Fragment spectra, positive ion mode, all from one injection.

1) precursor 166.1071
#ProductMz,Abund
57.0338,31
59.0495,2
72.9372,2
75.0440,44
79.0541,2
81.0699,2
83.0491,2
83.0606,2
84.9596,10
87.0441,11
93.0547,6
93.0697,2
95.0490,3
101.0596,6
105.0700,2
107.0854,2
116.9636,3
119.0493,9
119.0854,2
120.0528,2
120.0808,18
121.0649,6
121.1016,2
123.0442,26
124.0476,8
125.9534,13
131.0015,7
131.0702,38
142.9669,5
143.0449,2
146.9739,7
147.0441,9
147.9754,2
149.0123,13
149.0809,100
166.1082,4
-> Ion C6H16NO4+, likely [M+NH4]+ of C6H12O4; structure open. Confidence 0.97. Retention time: 1.5 min.
Chance of each structure for C6H12O4 [M+NH4]+: Glycerol 1-propanoate, CCC(=O)OCC(O)CO 0.12 | 3-(oxiran-2-ylmethoxy)propane-1,2-diol, OCC(O)COCC1CO1 0.11 | 2-(2-hydroxyethyl)-1,3-dioxan-5-ol, OCCC1OCC(O)CO1 0.07 | [5-(hydroxymethyl)-1,4-dioxan-2-yl]methanol, OCC1COC(CO)CO1 0.05 | other 0.65

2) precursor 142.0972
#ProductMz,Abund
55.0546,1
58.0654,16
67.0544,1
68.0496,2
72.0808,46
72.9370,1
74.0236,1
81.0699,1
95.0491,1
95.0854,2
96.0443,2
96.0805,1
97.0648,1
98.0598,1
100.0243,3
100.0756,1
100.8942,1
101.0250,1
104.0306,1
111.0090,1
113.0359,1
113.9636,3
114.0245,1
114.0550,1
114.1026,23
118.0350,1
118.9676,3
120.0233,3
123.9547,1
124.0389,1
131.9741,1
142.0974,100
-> Composition C6H12N3O+; not identified further. Confidence 0.95. Retention time: 1.5 min.
Chance of each structure for C6H11N3O [M+H]+: 2-imino-1,5,5-trimethylimidazolidin-4-one, CN1C(=N)NC(=O)C1(C)C 0.31 | other 0.69

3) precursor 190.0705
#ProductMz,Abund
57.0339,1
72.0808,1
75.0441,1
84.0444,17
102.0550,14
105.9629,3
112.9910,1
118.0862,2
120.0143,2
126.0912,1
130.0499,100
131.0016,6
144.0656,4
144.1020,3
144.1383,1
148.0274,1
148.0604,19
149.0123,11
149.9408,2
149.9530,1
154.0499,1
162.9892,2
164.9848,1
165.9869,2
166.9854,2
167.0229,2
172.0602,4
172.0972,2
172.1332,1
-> Putatively N-acetyl-dl-glutamic acid (C7H11NO5, [M+H]+): CC(=O)NC(CCC(=O)O)C(=O)O. Belongs to Organic acids and derivatives / Carboxylic acids and derivatives. Retention time: 1.5 min.

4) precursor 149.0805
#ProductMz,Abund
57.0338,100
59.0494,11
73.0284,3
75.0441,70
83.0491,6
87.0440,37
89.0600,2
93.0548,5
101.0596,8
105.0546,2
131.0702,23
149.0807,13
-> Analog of Ethylene glycol diglycidyl ether (C(COCC1CO1)OCC1CO1); mass difference -26.0157, -C2H2. Formula C6H12O4, [M+H]+. Likely change: C2H2 fewer. The formula is firmer than the structure. May be an in-source fragment of scan 1. Retention time: 1.5 min.

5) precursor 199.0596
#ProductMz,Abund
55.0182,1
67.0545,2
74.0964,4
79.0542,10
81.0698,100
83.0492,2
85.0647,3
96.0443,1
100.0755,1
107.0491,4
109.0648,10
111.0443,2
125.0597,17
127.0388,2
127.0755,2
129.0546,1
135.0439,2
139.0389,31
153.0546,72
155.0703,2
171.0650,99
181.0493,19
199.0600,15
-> Composition C9H11O5+; not identified further. Confidence 1.00. Retention time: 1.5 min.

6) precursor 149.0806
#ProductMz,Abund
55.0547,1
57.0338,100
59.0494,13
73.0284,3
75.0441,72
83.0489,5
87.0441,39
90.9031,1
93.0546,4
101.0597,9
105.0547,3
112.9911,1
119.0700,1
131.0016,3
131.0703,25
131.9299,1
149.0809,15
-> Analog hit: Ethylene glycol diglycidyl ether | C(COCC1CO1)OCC1CO1 | [M+H]+ | delta -26.0157 | -C2H2. Formula C6H12O4, [M+H]+. Likely change: C2H2 fewer. The formula is firmer than the structure. Retention time: 1.6 min.

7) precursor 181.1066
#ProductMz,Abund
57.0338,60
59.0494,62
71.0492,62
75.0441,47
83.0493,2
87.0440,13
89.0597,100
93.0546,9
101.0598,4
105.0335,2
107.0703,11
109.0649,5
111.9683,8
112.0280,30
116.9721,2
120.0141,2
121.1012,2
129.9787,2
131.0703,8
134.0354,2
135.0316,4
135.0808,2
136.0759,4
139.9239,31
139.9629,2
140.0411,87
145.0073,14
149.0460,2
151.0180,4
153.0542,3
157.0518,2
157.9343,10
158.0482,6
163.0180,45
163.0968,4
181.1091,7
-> Ion C7H17O5+, likely [M+H]+ of C7H16O5; structure open. Class: Glycerolipids. Confidence 0.98. Retention time: 1.6 min.
Chance of each structure for C7H16O5 [M+H]+: 3-(2-hydroxy-3-methoxypropoxy)propane-1,2-diol, COCC(O)COCC(O)CO 0.16 | 3-[(2S)-3-hydroxy-2-methoxypropoxy]propane-1,2-diol, COC(CO)COCC(O)CO 0.12 | COCC(CO)OC(CO)CO (in silico) 0.05 | 2-(2-hydroxy-3-methoxypropoxy)propane-1,3-diol, COCC(O)COC(CO)CO 0.04 | other 0.63

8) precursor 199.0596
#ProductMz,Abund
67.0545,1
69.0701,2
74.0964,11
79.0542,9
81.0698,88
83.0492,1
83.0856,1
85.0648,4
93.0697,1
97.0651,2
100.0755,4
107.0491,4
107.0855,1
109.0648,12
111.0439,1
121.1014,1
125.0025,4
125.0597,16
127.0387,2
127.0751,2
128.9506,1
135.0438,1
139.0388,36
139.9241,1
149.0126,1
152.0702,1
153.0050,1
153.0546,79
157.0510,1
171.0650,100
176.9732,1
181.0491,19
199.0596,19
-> Composition C9H11O5+; not identified further. Confidence 1.00. Retention time: 1.7 min.

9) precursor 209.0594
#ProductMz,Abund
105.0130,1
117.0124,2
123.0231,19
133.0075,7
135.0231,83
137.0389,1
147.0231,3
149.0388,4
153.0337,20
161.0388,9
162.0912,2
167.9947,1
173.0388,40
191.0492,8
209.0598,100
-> The ion is best explained as C14H9O2+. Retention time: 1.7 min.

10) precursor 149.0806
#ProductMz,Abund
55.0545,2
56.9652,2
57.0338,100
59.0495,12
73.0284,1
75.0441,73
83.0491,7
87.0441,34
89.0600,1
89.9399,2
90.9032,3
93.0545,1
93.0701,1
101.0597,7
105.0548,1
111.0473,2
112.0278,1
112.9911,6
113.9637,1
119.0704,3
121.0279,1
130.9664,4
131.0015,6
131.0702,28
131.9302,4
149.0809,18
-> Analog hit: Ethylene glycol diglycidyl ether | C(COCC1CO1)OCC1CO1 | [M+H]+ | delta -26.0157 | -C2H2. So [M+H]+ of C6H12O4. The scaffold is a hypothesis. Retention time: 1.7 min.

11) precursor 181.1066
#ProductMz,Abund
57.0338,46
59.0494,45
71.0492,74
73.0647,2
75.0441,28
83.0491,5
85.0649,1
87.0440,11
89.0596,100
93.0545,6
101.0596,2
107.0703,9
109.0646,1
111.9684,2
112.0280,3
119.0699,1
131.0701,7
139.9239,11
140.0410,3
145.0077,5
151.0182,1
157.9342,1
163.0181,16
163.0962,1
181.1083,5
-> Ion C7H17O5+, likely [M+H]+ of C7H16O5; structure open. Class: Glycerolipids. Confidence 1.00. Retention time: 1.7 min.
Chance of each structure for C7H16O5 [M+H]+: 3-(2-hydroxy-3-methoxypropoxy)propane-1,2-diol, COCC(O)COCC(O)CO 0.16 | 3-[(2S)-3-hydroxy-2-methoxypropoxy]propane-1,2-diol, COC(CO)COCC(O)CO 0.12 | COCC(CO)OC(CO)CO (in silico) 0.05 | 2-(2-hydroxy-3-methoxypropoxy)propane-1,3-diol, COCC(O)COC(CO)CO 0.04 | other 0.63

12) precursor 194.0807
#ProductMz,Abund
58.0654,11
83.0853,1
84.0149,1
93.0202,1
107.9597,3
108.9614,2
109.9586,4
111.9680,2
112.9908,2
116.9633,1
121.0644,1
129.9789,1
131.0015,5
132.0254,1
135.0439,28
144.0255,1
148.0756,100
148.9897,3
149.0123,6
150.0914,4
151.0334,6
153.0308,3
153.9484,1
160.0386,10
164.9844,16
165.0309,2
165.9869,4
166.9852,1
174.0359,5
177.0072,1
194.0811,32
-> Composition C10H12NO3+; not identified further. Another ion of the same compound would help confirm this. Confidence 0.94. Retention time: 1.8 min.

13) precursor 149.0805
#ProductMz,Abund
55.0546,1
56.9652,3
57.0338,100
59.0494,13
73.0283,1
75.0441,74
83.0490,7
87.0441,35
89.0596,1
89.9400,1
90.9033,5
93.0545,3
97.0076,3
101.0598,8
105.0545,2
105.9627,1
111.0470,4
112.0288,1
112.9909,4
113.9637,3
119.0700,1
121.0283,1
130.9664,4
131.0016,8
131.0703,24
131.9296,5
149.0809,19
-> Level 3: related to the [M+H]+ ion of Ethylene glycol diglycidyl ether, C(COCC1CO1)OCC1CO1, with -C2H2 (-26.0157 Da). That gives C6H12O4 ([M+H]+). The formula is firmer than the structure. Retention time: 1.8 min.

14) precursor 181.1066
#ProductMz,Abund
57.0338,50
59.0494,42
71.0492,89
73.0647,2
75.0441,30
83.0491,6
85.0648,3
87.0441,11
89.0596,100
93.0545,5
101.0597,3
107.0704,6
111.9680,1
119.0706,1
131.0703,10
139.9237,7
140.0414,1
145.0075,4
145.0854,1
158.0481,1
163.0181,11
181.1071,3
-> Ion C7H17O5+, likely [M+H]+ of C7H16O5; structure open. Class: Glycerolipids. Confidence 1.00. Retention time: 1.8 min.
Chance of each structure for C7H16O5 [M+H]+: 3-(2-hydroxy-3-methoxypropoxy)propane-1,2-diol, COCC(O)COCC(O)CO 0.16 | 3-[(2S)-3-hydroxy-2-methoxypropoxy]propane-1,2-diol, COC(CO)COCC(O)CO 0.12 | COCC(CO)OC(CO)CO (in silico) 0.05 | 2-(2-hydroxy-3-methoxypropoxy)propane-1,3-diol, COCC(O)COC(CO)CO 0.04 | other 0.63

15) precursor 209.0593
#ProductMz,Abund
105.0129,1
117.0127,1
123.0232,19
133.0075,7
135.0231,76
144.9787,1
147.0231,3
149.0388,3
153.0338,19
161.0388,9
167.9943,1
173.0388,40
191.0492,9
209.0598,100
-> Precursor ion composition C14H9O2+; no structure assigned. Retention time: 1.9 min.

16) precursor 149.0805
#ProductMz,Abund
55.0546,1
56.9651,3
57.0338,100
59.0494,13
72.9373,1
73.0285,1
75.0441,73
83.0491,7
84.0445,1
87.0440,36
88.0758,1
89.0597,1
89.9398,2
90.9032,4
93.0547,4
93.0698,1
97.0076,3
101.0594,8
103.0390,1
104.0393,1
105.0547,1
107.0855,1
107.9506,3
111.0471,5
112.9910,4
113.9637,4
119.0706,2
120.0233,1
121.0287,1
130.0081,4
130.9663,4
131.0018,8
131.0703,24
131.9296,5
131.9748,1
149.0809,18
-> Level 3: related to the [M+H]+ ion of Ethylene glycol diglycidyl ether, C(COCC1CO1)OCC1CO1, with -C2H2 (-26.0157 Da). Likely C6H12O4, observed as [M+H]+. Treat the relationship as a lead only. Retention time: 1.9 min.

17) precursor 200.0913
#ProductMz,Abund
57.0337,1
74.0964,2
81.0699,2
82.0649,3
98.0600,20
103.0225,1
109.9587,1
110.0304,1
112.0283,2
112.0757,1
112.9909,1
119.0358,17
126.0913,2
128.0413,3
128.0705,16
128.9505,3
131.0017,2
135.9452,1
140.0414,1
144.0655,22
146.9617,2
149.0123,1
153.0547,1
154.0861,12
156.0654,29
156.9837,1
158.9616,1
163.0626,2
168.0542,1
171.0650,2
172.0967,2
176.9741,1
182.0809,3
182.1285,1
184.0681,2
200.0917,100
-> Ion formula probably C9H14NO4+. Confidence 0.69. Retention time: 1.9 min.

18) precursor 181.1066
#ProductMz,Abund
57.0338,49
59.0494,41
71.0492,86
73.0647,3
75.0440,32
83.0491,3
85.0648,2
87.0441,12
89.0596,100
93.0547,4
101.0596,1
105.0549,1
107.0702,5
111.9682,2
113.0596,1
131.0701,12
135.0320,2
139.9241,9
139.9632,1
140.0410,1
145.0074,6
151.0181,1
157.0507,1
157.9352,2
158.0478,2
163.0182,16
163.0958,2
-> Composition C7H17O5+; not identified further. Class: Glycerolipids. Confidence 1.00. Retention time: 1.9 min.

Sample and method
Organism: Pan troglodytes
Mass spectrometer: Q Exactive
Study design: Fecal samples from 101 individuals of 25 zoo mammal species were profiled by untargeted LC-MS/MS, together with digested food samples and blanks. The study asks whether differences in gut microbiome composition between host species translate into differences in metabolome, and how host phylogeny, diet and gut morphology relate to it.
This injection: material: feces; method: LC-MS/MS, Q Exactive, DDA; extract: 50% methanol
Dataset: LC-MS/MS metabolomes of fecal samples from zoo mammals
Keywords: Feces
